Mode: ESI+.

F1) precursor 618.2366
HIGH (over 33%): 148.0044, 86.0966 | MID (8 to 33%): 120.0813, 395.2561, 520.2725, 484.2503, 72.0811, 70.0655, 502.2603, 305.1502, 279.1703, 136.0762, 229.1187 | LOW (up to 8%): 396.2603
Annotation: C26H45NNaO10S2+; most likely C26H45NO10S2 as [M+Na]+. No structure assigned. Likely class: Steroids and steroid derivatives. Confidence 0.95. Eluted at 197 s.
Peak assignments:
m/z 70.0655 C4H8N+
m/z 72.0811 C4H10N+
m/z 86.0966 C5H12N+
m/z 120.0813 C8H10N+
m/z 136.0762 C8H10NO+
m/z 148.0044 C2H7NNaO3S+
m/z 484.2503 C25H40O7S+•
m/z 520.2725 C26H43NNaO6S+
Ranked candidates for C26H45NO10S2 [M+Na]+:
CC(CCC(=O)NCCS(=O)(=O)O)C1CCC2C3C(OS(=O)(=O)O)CC4CC(O)CCC4(C)C3CC(O)C12C: 0.10
3-Sulfocholyltaurine, CC(CCC(=O)NCCS(=O)(=O)O)C1CCC2C3C(O)CC4CC(OS(=O)(=O)O)CCC4(C)C3CC(O)C12C: 0.09
CC(CCC(=O)NCCS(=O)(=O)O)C1CCC2C3C(OS(=O)(=O)O)C(O)C4CC(O)CCC4(C)C3CCC12C: 0.06
not listed: 0.75

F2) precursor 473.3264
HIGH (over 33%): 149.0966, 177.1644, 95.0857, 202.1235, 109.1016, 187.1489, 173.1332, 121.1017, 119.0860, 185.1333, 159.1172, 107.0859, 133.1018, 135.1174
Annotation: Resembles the [M+H]+ spectrum of Platanic acid (CC(=O)C1CCC2(C(=O)O)CCC3(C)C(CCC4C5(C)CCC(O)C(C)(C)C5CCC43C)C12, m/z 459.3469); the precursor differs by +O -H2. That gives C29H44O5 ([M+H]+). Likely change: CH2 oxidized to a carbonyl. Treat the relationship as a lead only. Eluted at 272 s.
Peak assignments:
m/z 95.0857 C7H11+
m/z 107.0859 C8H11+
m/z 109.1016 C8H13+
m/z 119.0860 C9H11+
m/z 121.1017 C9H13+
m/z 133.1018 C10H13+
m/z 135.1174 C10H15+
m/z 149.0966 C10H13O+
m/z 159.1172 C12H15+
m/z 173.1332 C13H17+
m/z 177.1644 C13H21+
m/z 185.1333 C14H17+
m/z 187.1489 C14H19+

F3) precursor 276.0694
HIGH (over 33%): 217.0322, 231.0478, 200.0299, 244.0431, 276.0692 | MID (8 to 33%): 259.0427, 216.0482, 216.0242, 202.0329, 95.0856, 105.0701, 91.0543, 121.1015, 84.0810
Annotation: Composition C14H14NO3S+; not identified further. Confidence 0.90. Eluted at 217 s.
Peak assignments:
m/z 91.0543 C7H7+
m/z 105.0701 C8H9+
m/z 200.0299 C12H8OS+•
m/z 216.0242 C12H8O2S+•
m/z 216.0482 C12H10NOS+
m/z 217.0322 C12H9O2S+
m/z 231.0478 C13H11O2S+
m/z 244.0431 C13H10NO2S+
m/z 259.0427 C14H11O3S+
m/z 276.0692 C14H14NO3S+ precursor

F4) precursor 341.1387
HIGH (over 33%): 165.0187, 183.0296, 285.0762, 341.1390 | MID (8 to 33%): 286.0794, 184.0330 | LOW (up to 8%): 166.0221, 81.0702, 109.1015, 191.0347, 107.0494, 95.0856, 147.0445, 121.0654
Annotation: C20H20O5, [M+H]+: 8-Prenylnaringenin or an isomer (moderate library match). CC(C)=CCc1c(O)cc(O)c2c1OC(c1ccc(O)cc1)CC2=O Could also be 6-Prenylnaringenin (CC(C)=CCc1c(O)cc2c(c1O)C(=O)CC(c1ccc(O)cc1)O2). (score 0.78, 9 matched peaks). Eluted at 279 s.
Peak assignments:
m/z 107.0494 C7H7O+
m/z 121.0654 C8H9O+
m/z 147.0445 C9H7O2+
m/z 165.0187 C8H5O4+
m/z 183.0296 C8H7O5+
m/z 191.0347 C10H7O4+
m/z 285.0762 C16H13O5+
m/z 341.1390 C20H21O5+ precursor

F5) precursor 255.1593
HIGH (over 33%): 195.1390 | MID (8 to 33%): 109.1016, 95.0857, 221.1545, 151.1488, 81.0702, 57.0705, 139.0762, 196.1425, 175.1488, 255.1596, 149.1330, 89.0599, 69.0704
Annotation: Composition C14H23O4+; not identified further. Confidence 0.99. Eluted at 252 s.
Peak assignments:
m/z 57.0705 C4H9+
m/z 69.0704 C5H9+
m/z 81.0702 C6H9+
m/z 95.0857 C7H11+
m/z 109.1016 C8H13+
m/z 139.0762 C8H11O2+
m/z 149.1330 C11H17+
m/z 151.1488 C11H19+
m/z 175.1488 C13H19+
m/z 195.1390 C12H19O2+
m/z 255.1596 C14H23O4+ precursor

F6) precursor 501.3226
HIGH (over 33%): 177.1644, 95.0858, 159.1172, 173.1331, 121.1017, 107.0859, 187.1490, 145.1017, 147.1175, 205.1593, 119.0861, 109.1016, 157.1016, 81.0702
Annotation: Composition C30H45O6+; not identified further. Confidence 1.00. Eluted at 251 s.
Peak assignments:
m/z 81.0702 C6H9+
m/z 95.0858 C7H11+
m/z 107.0859 C8H11+
m/z 109.1016 C8H13+
m/z 119.0861 C9H11+
m/z 121.1017 C9H13+
m/z 145.1017 C11H13+
m/z 147.1175 C11H15+
m/z 157.1016 C12H13+
m/z 159.1172 C12H15+
m/z 173.1331 C13H17+
m/z 177.1644 C13H21+
m/z 187.1490 C14H19+
m/z 205.1593 C14H21O+

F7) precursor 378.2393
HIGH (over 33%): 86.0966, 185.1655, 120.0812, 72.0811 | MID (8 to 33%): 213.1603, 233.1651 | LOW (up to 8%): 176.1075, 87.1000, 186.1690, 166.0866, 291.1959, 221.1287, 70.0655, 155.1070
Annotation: C20H32N3O4+; most likely C20H31N3O4 as [M+H]+. No structure assigned. Confidence 0.97. Eluted at 152 s.
Peak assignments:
m/z 70.0655 C4H8N+
m/z 72.0811 C4H10N+
m/z 86.0966 C5H12N+
m/z 120.0812 C8H10N+
m/z 155.1070 C9H15O2+
m/z 166.0866 C9H12NO2+
m/z 176.1075 C11H14NO+
m/z 185.1655 C10H21N2O+
m/z 213.1603 C11H21N2O2+
m/z 221.1287 C12H17N2O2+
m/z 233.1651 C14H21N2O+
m/z 291.1959 C18H27O3+
Ranked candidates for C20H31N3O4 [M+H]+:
Ile-Phe-Val, CCC(C)C(N)C(=O)NC(Cc1ccccc1)C(=O)NC(C(=O)O)C(C)C: 0.23
Leu-Phe-Val, CC(C)CC(N)C(=O)NC(Cc1ccccc1)C(=O)NC(C(=O)O)C(C)C: 0.05
Leu-Val-Phe, CC(C)CC(N)C(=O)NC(C(=O)NC(Cc1ccccc1)C(=O)O)C(C)C: 0.04
not listed: 0.68

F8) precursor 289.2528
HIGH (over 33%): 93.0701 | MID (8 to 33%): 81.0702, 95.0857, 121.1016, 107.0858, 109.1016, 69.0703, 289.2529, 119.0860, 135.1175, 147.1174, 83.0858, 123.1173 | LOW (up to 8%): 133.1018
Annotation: Composition C20H33O+; not identified further. Likely class: Prenol lipids. Confidence 1.00. Eluted at 230 s.
Peak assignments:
m/z 69.0703 C5H9+
m/z 81.0702 C6H9+
m/z 83.0858 C6H11+
m/z 93.0701 C7H9+
m/z 95.0857 C7H11+
m/z 107.0858 C8H11+
m/z 109.1016 C8H13+
m/z 119.0860 C9H11+
m/z 121.1016 C9H13+
m/z 123.1173 C9H15+
m/z 133.1018 C10H13+
m/z 135.1175 C10H15+
m/z 147.1174 C11H15+
m/z 289.2529 C20H33O+ precursor

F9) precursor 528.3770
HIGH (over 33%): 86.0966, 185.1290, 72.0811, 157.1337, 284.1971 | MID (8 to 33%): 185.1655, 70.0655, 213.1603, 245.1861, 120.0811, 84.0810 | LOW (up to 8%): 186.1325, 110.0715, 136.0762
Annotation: C26H50N5O6+; most likely C26H49N5O6 as [M+H]+. No structure assigned. Confidence 0.98. Eluted at 177 s.
Peak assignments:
m/z 70.0655 C4H8N+
m/z 72.0811 C4H10N+
m/z 84.0810 C5H10N+
m/z 86.0966 C5H12N+
m/z 110.0715 C5H8N3+
m/z 120.0811 C8H10N+
m/z 136.0762 C8H10NO+
m/z 157.1337 C8H17N2O+
m/z 185.1290 C9H17N2O2+
m/z 185.1655 C10H21N2O+
m/z 213.1603 C11H21N2O2+
m/z 245.1861 C12H25N2O3+
m/z 284.1971 C14H26N3O3+

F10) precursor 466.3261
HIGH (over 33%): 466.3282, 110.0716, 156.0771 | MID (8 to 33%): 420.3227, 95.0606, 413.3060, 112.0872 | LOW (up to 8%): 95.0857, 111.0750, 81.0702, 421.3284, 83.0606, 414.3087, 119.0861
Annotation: Composition C25H44N3O5+; not identified further. Confidence 0.99. Eluted at 228 s.
Peak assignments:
m/z 81.0702 C6H9+
m/z 83.0606 C4H7N2+
m/z 95.0606 C5H7N2+
m/z 95.0857 C7H11+
m/z 110.0716 C5H8N3+
m/z 112.0872 C5H10N3+
m/z 156.0771 C6H10N3O2+
m/z 420.3227 C24H42N3O3+
m/z 466.3282 C25H44N3O5+ precursor

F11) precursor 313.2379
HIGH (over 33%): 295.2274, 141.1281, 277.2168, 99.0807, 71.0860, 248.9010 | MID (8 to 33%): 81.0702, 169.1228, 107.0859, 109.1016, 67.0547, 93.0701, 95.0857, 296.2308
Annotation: Best ion formula, uncertain: C18H33O4+. Confidence 0.72. Eluted at 249 s.
Peak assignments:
m/z 67.0547 C5H7+
m/z 71.0860 C5H11+
m/z 81.0702 C6H9+
m/z 93.0701 C7H9+
m/z 95.0857 C7H11+
m/z 99.0807 C6H11O+
m/z 107.0859 C8H11+
m/z 109.1016 C8H13+
m/z 141.1281 C9H17O+
m/z 169.1228 C10H17O2+
m/z 277.2168 C18H29O2+
m/z 295.2274 C18H31O3+
Ranked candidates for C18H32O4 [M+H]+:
CCCCCC(=O)CCCC(=O)CCCCCCCC(=O)O (in silico): 0.09
not listed: 0.91

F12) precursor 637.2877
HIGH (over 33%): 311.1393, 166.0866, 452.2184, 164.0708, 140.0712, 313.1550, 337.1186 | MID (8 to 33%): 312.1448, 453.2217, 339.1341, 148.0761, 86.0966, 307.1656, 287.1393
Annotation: C33H41N4O9+; most likely C33H40N4O9 as [M+H]+. No structure assigned. Likely class: Tetrapyrroles and derivatives. Confidence 0.91. Eluted at 155 s.
Peak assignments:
m/z 86.0966 C5H12N+
m/z 140.0712 C7H10NO2+
m/z 148.0761 C9H10NO+
m/z 164.0708 C9H10NO2+
m/z 166.0866 C9H12NO2+
m/z 287.1393 C16H19N2O3+
m/z 307.1656 C16H23N2O4+
m/z 311.1393 C18H19N2O3+
m/z 313.1550 C18H21N2O3+
m/z 337.1186 C19H17N2O4+
m/z 339.1341 C19H19N2O4+
m/z 452.2184 C25H30N3O5+
Ranked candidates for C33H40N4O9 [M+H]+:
CC1=C(CCC(=O)O)C(=Cc2[nH]c(CC3NC(=O)C(C(O)CO)=C3C)c(C)c2CCC(=O)O)N=C1C=C1NC(=O)C(C)=C1CCO (in silico): 0.06
Cc1c(C=O)[nH]c(Cc2[nH]c3c(c2C)C(=O)C(C(=O)O)C3c2[nH]c(CC3NC(=O)C(CO)C3C)c(C)c2CCC(=O)O)c1CCO (in silico): 0.05
not listed: 0.89

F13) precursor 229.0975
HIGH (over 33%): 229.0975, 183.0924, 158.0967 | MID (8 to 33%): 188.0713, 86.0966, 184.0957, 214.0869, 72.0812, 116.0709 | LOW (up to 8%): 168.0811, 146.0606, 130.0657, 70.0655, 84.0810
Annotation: Composition C13H13N2O2+; not identified further. Confidence 1.00. Eluted at 114 s.
Peak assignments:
m/z 70.0655 C4H8N+
m/z 130.0657 C9H8N+
m/z 146.0606 C9H8NO+
m/z 158.0967 C11H12N+
m/z 168.0811 C12H10N+
m/z 183.0924 C12H11N2+
m/z 188.0713 C11H10NO2+
m/z 229.0975 C13H13N2O2+ precursor

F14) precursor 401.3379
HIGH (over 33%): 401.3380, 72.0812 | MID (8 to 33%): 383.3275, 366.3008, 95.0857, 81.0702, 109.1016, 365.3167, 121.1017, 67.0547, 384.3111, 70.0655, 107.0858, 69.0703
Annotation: C22H45N2O4+; most likely C22H44N2O4 as [M+H]+. No structure assigned. Confidence 0.93. Eluted at 215 s.
Peak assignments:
m/z 67.0547 C5H7+
m/z 69.0703 C5H9+
m/z 70.0655 C4H8N+
m/z 72.0812 C4H10N+
m/z 81.0702 C6H9+
m/z 95.0857 C7H11+
m/z 107.0858 C8H11+
m/z 109.1016 C8H13+
m/z 121.1017 C9H13+
m/z 365.3167 C22H41N2O2+
m/z 366.3008 C22H40NO3+
m/z 383.3275 C22H43N2O3+
m/z 384.3111 C22H42NO4+
m/z 401.3380 C22H45N2O4+ precursor

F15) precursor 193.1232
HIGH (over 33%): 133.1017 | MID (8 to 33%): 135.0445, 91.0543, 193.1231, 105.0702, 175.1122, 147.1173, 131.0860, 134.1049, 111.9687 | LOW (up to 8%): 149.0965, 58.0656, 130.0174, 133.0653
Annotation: Composition C12H17O2+; not identified further. Confidence 1.00. Eluted at 138 s.
Peak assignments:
m/z 91.0543 C7H7+
m/z 105.0702 C8H9+
m/z 131.0860 C10H11+
m/z 133.0653 C9H9O+
m/z 133.1017 C10H13+
m/z 135.0445 C8H7O2+
m/z 147.1173 C11H15+
m/z 149.0965 C10H13O+
m/z 175.1122 C12H15O+
m/z 193.1231 C12H17O2+ precursor
Ranked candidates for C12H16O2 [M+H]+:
CC(=O)OC1CC2CC1C1CC=CC21: 0.10
C=C(C)C1C=CC2(C)OC(=O)CC2C1: 0.06
not listed: 0.84

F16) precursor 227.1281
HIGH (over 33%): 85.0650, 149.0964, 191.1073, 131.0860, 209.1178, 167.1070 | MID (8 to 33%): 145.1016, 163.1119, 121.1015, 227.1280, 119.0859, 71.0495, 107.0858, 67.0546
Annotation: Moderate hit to 12-hydroxyjasmonic acid, C(C(=O)O)C1CCC(=O)C1CC=CCCO; C12H18O4 as [M+H]+. The formula is firmer than the structure. Eluted at 126 s.
Peak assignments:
m/z 67.0546 C5H7+
m/z 71.0495 C4H7O+
m/z 85.0650 C5H9O+
m/z 119.0859 C9H11+
m/z 131.0860 C10H11+
m/z 145.1016 C11H13+
m/z 149.0964 C10H13O+
m/z 163.1119 C11H15O+
m/z 167.1070 C10H15O2+
m/z 191.1073 C12H15O2+
m/z 209.1178 C12H17O3+
m/z 227.1280 C12H19O4+ precursor

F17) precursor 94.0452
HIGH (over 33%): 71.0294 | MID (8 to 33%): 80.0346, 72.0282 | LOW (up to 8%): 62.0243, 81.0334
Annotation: Unknown. Eluted at 130 s.

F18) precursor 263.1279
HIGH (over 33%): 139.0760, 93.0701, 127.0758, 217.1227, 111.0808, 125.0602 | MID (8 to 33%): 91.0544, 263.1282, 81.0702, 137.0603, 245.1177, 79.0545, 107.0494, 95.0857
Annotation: The ion is best explained as C15H19O4+. Eluted at 173 s.
Peak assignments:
m/z 79.0545 C6H7+
m/z 81.0702 C6H9+
m/z 91.0544 C7H7+
m/z 93.0701 C7H9+
m/z 95.0857 C7H11+
m/z 107.0494 C7H7O+
m/z 111.0808 C7H11O+
m/z 125.0602 C7H9O2+
m/z 127.0758 C7H11O2+
m/z 137.0603 C8H9O2+
m/z 139.0760 C8H11O2+
m/z 217.1227 C14H17O2+
m/z 245.1177 C15H17O3+
m/z 263.1282 C15H19O4+ precursor

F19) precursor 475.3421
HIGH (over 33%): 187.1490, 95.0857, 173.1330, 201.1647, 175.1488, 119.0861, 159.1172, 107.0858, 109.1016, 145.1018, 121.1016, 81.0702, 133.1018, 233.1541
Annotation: Level 4: C29H47O5+. Eluted at 256 s.
Peak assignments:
m/z 81.0702 C6H9+
m/z 95.0857 C7H11+
m/z 107.0858 C8H11+
m/z 109.1016 C8H13+
m/z 119.0861 C9H11+
m/z 121.1016 C9H13+
m/z 133.1018 C10H13+
m/z 145.1018 C11H13+
m/z 159.1172 C12H15+
m/z 173.1330 C13H17+
m/z 175.1488 C13H19+
m/z 187.1490 C14H19+
m/z 201.1647 C15H21+
m/z 233.1541 C15H21O2+

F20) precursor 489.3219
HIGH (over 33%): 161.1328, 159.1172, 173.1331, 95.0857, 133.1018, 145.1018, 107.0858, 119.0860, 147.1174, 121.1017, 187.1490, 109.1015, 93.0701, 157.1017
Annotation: Formula only (level 4): ion C29H45O6+; adduct uncertain. Eluted at 212 s.
Peak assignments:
m/z 93.0701 C7H9+
m/z 95.0857 C7H11+
m/z 107.0858 C8H11+
m/z 109.1015 C8H13+
m/z 119.0860 C9H11+
m/z 121.1017 C9H13+
m/z 133.1018 C10H13+
m/z 145.1018 C11H13+
m/z 147.1174 C11H15+
m/z 157.1017 C12H13+
m/z 159.1172 C12H15+
m/z 161.1328 C12H17+
m/z 173.1331 C13H17+
m/z 187.1490 C14H19+

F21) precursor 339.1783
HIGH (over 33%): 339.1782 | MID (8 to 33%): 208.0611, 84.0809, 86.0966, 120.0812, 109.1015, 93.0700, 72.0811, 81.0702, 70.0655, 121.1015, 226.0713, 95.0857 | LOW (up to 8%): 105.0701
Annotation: Best formula C14H22N6O4 as [M+H]+; not identified further. Eluted at 155 s.
Peak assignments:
m/z 70.0655 C4H8N+
m/z 72.0811 C4H10N+
m/z 81.0702 C6H9+
m/z 84.0809 C5H10N+
m/z 86.0966 C5H12N+
m/z 93.0700 C7H9+
m/z 95.0857 C7H11+
m/z 105.0701 C8H9+
m/z 109.1015 C8H13+
m/z 120.0812 C8H10N+
m/z 121.1015 C9H13+
m/z 208.0611 C10H10NO4+
m/z 226.0713 C8H10N4O4+•
m/z 339.1782 C14H23N6O4+ precursor

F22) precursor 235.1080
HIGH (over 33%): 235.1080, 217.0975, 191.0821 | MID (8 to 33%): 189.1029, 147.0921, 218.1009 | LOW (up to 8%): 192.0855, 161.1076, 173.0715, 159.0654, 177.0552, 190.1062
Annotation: Composition C12H15N2O3+; not identified further. Confidence 1.00. Eluted at 143 s.
Peak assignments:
m/z 147.0921 C9H11N2+
m/z 161.1076 C10H13N2+
m/z 189.1029 C11H13N2O+
m/z 191.0821 C10H11N2O2+
m/z 217.0975 C12H13N2O2+
m/z 235.1080 C12H15N2O3+ precursor

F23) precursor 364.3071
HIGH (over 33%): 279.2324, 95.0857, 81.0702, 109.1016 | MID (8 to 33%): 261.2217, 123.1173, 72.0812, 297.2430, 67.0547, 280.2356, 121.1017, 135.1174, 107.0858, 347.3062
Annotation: Composition C19H42NO5+; not identified further. Likely class: Fatty Acyls. Confidence 1.00. Eluted at 261 s.
Peak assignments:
m/z 67.0547 C5H7+
m/z 81.0702 C6H9+
m/z 95.0857 C7H11+
m/z 107.0858 C8H11+
m/z 109.1016 C8H13+
m/z 121.1017 C9H13+
m/z 123.1173 C9H15+
m/z 135.1174 C10H15+
m/z 261.2217 C18H29O+
m/z 279.2324 C18H31O2+
m/z 297.2430 C18H33O3+

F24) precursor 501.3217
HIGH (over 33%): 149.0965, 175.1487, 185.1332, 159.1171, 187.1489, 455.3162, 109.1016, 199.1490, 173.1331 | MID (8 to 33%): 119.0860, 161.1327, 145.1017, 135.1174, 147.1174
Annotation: Composition C30H45O6+; not identified further. Likely class: Prenol lipids. Confidence 1.00. Eluted at 278 s.
Peak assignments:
m/z 109.1016 C8H13+
m/z 119.0860 C9H11+
m/z 135.1174 C10H15+
m/z 145.1017 C11H13+
m/z 147.1174 C11H15+
m/z 149.0965 C10H13O+
m/z 159.1171 C12H15+
m/z 161.1327 C12H17+
m/z 173.1331 C13H17+
m/z 175.1487 C13H19+
m/z 185.1332 C14H17+
m/z 187.1489 C14H19+
m/z 199.1490 C15H19+
m/z 455.3162 C29H43O4+

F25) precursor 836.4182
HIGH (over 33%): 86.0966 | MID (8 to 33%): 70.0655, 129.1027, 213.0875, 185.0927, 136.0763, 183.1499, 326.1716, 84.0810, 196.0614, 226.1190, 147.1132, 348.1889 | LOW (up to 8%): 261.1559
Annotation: Composition C37H58N9O13+; not identified further. Likely class: Polypeptides. Confidence 0.92. Eluted at 86 s.
Peak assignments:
m/z 70.0655 C4H8N+
m/z 84.0810 C5H10N+
m/z 86.0966 C5H12N+
m/z 129.1027 C6H13N2O+
m/z 136.0763 C8H10NO+
m/z 147.1132 C6H15N2O2+
m/z 183.1499 C10H19N2O+
m/z 185.0927 C8H13N2O3+
m/z 213.0875 C9H13N2O4+
m/z 226.1190 C10H16N3O3+
m/z 261.1559 C10H21N4O4+
m/z 326.1716 C15H24N3O5+

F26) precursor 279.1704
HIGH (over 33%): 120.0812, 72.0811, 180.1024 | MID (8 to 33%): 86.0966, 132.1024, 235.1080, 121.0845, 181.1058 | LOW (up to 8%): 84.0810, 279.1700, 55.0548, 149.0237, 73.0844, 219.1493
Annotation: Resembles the [M+H]+ spectrum of Valylphenylalanine (CC(C)C(N)C(=O)NC(Cc1ccccc1)C(=O)O, m/z 265.1547); the precursor differs by +CH2. Ion C15H23N2O3+, neutral C15H22N2O3. Probably one more CH2 (methylated form or homolog); the site is not known. Treat the relationship as a lead only. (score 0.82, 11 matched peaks). Eluted at 145 s.
Peak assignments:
m/z 72.0811 C4H10N+
m/z 86.0966 C5H12N+
m/z 120.0812 C8H10N+
m/z 180.1024 C10H14NO2+
m/z 279.1700 C15H23N2O3+ precursor

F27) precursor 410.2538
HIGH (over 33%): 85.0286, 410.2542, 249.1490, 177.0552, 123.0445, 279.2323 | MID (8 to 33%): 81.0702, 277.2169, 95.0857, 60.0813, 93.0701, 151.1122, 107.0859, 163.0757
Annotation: Fragments are those of a acylcarnitine. Mass fits CAR 15:4;O2, C22H35NO6, as [M+H]+. Eluted at 193 s.
Peak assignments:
m/z 60.0813 C3H10N+
m/z 81.0702 C6H9+
m/z 85.0286 C4H5O2+
m/z 93.0701 C7H9+
m/z 95.0857 C7H11+
m/z 107.0859 C8H11+
m/z 123.0445 C7H7O2+
m/z 151.1122 C10H15O+
m/z 163.0757 C10H11O2+
m/z 177.0552 C10H9O3+
m/z 249.1490 C15H21O3+
m/z 277.2169 C18H29O2+
m/z 279.2323 C18H31O2+
m/z 410.2542 C22H36NO6+ precursor

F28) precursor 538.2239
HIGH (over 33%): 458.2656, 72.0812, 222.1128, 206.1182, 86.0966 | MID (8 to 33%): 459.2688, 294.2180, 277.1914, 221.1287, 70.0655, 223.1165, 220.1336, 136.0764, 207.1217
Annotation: C25H36N3O8S+; most likely C25H35N3O8S as [M+H]+. No structure assigned. Confidence 0.92. Eluted at 126 s.
Peak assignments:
m/z 70.0655 C4H8N+
m/z 72.0812 C4H10N+
m/z 86.0966 C5H12N+
m/z 136.0764 C8H10NO+
m/z 206.1182 C12H16NO2+
m/z 220.1336 C13H18NO2+
m/z 221.1287 C12H17N2O2+
m/z 222.1128 C12H16NO3+
m/z 277.1914 C16H25N2O2+
m/z 294.2180 C16H28N3O2+
m/z 458.2656 C25H36N3O5+

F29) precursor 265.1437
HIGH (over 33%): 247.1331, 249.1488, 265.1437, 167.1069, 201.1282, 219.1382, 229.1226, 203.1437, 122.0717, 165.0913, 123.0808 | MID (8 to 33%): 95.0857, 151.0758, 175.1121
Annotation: Precursor ion composition C15H21O4+; no structure assigned. Eluted at 171 s.
Peak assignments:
m/z 95.0857 C7H11+
m/z 123.0808 C8H11O+
m/z 151.0758 C9H11O2+
m/z 165.0913 C10H13O2+
m/z 167.1069 C10H15O2+
m/z 175.1121 C12H15O+
m/z 201.1282 C14H17O+
m/z 203.1437 C14H19O+
m/z 219.1382 C14H19O2+
m/z 229.1226 C15H17O2+
m/z 247.1331 C15H19O3+
m/z 265.1437 C15H21O4+ precursor

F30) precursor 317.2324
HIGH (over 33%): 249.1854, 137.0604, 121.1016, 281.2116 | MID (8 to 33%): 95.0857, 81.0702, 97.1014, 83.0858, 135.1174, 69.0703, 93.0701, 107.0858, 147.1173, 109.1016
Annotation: C17H33O5+; most likely C17H32O5 as [M+H]+. No structure assigned. Confidence 0.99. Eluted at 270 s.
Peak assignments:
m/z 69.0703 C5H9+
m/z 81.0702 C6H9+
m/z 83.0858 C6H11+
m/z 93.0701 C7H9+
m/z 95.0857 C7H11+
m/z 97.1014 C7H13+
m/z 107.0858 C8H11+
m/z 109.1016 C8H13+
m/z 121.1016 C9H13+
m/z 135.1174 C10H15+
m/z 137.0604 C8H9O2+
m/z 147.1173 C11H15+
m/z 249.1854 C16H25O2+
m/z 281.2116 C17H29O3+

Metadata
Species: Mus musculus
Mass spectrometer: Q-Exactive
Sample: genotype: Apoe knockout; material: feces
Dataset: ApoEKO IHC mousegut
